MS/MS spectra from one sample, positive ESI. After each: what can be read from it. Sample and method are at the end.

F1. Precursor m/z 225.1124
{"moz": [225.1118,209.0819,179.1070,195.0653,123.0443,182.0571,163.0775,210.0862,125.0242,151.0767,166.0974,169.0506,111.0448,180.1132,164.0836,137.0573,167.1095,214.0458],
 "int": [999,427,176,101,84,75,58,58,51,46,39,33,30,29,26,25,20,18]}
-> Best ion formula, uncertain: C12H17O4+. (p = 0.78). Observed at 232 s.
Peaks:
- 111.0448: C6H7O2+
- 123.0443: C7H7O2+
- 125.0242: C6H5O3+
- 169.0506: C8H9O4+ (loss of C4H8)
- 179.1070: C11H15O2+ (loss of CH2O2)
- 195.0653: C10H11O4+ (loss of C2H6)
- 209.0819: C11H13O4+ (loss of CH4)
- 225.1118: precursor

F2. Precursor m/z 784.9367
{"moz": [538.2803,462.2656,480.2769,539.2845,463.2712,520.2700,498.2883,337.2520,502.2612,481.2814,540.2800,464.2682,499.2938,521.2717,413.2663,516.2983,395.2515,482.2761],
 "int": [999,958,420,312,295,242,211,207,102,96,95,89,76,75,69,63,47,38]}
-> Unknown. Observed at 245 s.

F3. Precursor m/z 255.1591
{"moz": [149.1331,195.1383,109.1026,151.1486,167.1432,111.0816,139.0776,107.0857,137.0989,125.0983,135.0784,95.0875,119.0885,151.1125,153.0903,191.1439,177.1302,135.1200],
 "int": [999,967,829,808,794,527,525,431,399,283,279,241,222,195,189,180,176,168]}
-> Ion formula C14H23O4+; adduct and structure open. (p = 1.00). Observed at 287 s.
Peaks:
- 107.0857: C8H11+
- 111.0816: C7H11O+
- 149.1331: C11H17+
- 151.1125: C10H15O+
- 151.1486: C11H19+
- 153.0903: C9H13O2+
- 167.1432: C11H19O+ (loss of C3H4O3)
- 191.1439: C13H19O+ (loss of CH2O2 + H2O)
- 195.1383: C12H19O2+ (loss of C2H4O2)

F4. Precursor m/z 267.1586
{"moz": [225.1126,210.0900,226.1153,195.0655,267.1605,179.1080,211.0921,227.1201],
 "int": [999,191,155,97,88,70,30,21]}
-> Likely formula C15H22O4 ([M+H]+, ion C15H23O4+). (p = 0.96). Observed at 289 s.
Peaks:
- 179.1080: C11H15O2+ (loss of C4H8O2)
- 195.0655: C10H11O4+ (loss of C5H12)
- 225.1126: C12H17O4+ (loss of C3H6)
- 267.1605: precursor

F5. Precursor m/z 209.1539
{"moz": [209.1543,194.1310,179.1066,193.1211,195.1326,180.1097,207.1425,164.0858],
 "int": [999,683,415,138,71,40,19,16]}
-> Likely formula C13H20O2 ([M+H]+, ion C13H21O2+). (p = 0.96). Observed at 309 s.
Peaks:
- 179.1066: C11H15O2+ (loss of C2H6)
- 193.1211: C12H17O2+ (loss of CH4)
- 209.1543: precursor
Structure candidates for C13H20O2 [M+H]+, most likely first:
- 2,6-ditert-butylpyran-4-one, CC(C)(C)c1cc(=O)cc(C(C)(C)C)o1 (10%)
- none of these (90%)

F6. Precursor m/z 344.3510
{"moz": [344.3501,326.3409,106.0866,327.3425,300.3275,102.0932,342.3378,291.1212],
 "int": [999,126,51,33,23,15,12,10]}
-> Ion formula C21H46NO2+; adduct and structure open. (p = 1.00). Observed at 346 s.
Peaks:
- 300.3275: C19H42NO+ (loss of C2H4O)
- 326.3409: C21H44NO+ (loss of H2O)
- 344.3501: precursor

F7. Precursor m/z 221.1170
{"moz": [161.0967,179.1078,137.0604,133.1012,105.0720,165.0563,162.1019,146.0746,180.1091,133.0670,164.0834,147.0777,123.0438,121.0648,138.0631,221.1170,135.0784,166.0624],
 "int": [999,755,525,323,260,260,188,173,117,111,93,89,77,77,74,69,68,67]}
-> Ion formula C13H17O3+; adduct and structure open. (p = 1.00). Observed at 367 s.
Peaks:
- 121.0648: C8H9O+
- 123.0438: C7H7O2+ (loss of C6H10O)
- 133.1012: C10H13+ (loss of C3H4O3)
- 137.0604: C8H9O2+ (loss of C5H8O)
- 161.0967: C11H13O+ (loss of C2H4O2)
- 179.1078: C11H15O2+ (loss of C2H2O)
- 221.1170: precursor

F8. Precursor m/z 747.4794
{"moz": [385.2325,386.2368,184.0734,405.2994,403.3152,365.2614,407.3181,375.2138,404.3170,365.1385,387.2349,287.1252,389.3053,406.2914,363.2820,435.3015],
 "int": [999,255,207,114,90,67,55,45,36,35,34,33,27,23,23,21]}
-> Ion formula C44H68NaO8+; adduct and structure open. Class: Benzene and substituted derivatives. (p = 0.96). Observed at 468 s.
Peaks:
- 385.2325: C22H34NaO4+
- 403.3152: C24H44NaO3+
- 407.3181: C25H43O4+

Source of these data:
Source given for the study: animalia
Mass spectrometer: maXis
Preparation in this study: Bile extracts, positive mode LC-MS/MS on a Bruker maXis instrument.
Method: positive mode LC-MS/MS, maXis
Material: bile
Data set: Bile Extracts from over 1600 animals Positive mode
